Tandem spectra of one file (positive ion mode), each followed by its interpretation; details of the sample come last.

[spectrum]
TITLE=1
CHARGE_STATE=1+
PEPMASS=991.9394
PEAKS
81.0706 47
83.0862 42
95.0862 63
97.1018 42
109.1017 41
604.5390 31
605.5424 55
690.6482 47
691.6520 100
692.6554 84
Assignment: Ion formula C62H123N2O6+; adduct and structure open. Another ion of the same compound would help confirm this. Estimated probability 0.97. Elutes at 1522 s. Energy setting: 27.5.
Assigned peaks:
m/z 605.5424 C38H71NO4+•
m/z 109.1017 C8H13+
m/z 97.1018 C7H13+
m/z 95.0862 C7H11+
m/z 83.0862 C6H11+
m/z 81.0706 C6H9+

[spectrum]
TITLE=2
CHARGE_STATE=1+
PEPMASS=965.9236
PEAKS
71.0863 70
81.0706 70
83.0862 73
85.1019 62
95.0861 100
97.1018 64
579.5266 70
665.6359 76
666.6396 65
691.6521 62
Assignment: Ion formula C60H121N2O6+; adduct and structure open. Another ion of the same compound would help confirm this. Estimated probability 0.92. Elutes at 1537 s. Energy setting: 27.5.
Assigned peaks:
m/z 97.1018 C7H13+
m/z 95.0861 C7H11+
m/z 85.1019 C6H13+
m/z 83.0862 C6H11+
m/z 81.0706 C6H9+
m/z 71.0863 C5H11+

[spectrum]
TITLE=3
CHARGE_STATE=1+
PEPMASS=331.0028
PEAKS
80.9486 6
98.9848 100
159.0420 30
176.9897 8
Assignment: Unassigned. Elutes at 1844 s. Energy setting: 27.5.

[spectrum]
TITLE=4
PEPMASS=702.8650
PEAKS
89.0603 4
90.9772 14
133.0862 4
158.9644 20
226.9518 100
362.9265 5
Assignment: Unassigned. Elutes at 1947 s. Energy setting: 27.5.

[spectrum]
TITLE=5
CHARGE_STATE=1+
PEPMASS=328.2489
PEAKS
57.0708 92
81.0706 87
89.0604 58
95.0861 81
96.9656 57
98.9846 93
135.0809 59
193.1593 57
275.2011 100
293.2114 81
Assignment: Ion formula C18H34NO4+; adduct and structure open. Estimated probability 0.99. Elutes at 1970 s. Energy setting: 27.5.
Assigned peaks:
m/z 275.2011 C18H27O2+ loss of 2 H2O + NH3
m/z 193.1593 C13H21O+
m/z 135.0809 C9H11O+
m/z 95.0861 C7H11+
m/z 81.0706 C6H9+
m/z 57.0708 C4H9+

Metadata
Source: Homo sapiens
MS platform: Thermo Q Exactive Orbitrap
Clinical group: healthy
Material: adipose tissue
Extract: hexane phase (neutral lipids)
This injection: sample source: Gluteal WAT; chromatography: Reversed phase; Thermo Accucore C18 (150 x 2.1mm,2.6um); extraction phase: HEX
Title: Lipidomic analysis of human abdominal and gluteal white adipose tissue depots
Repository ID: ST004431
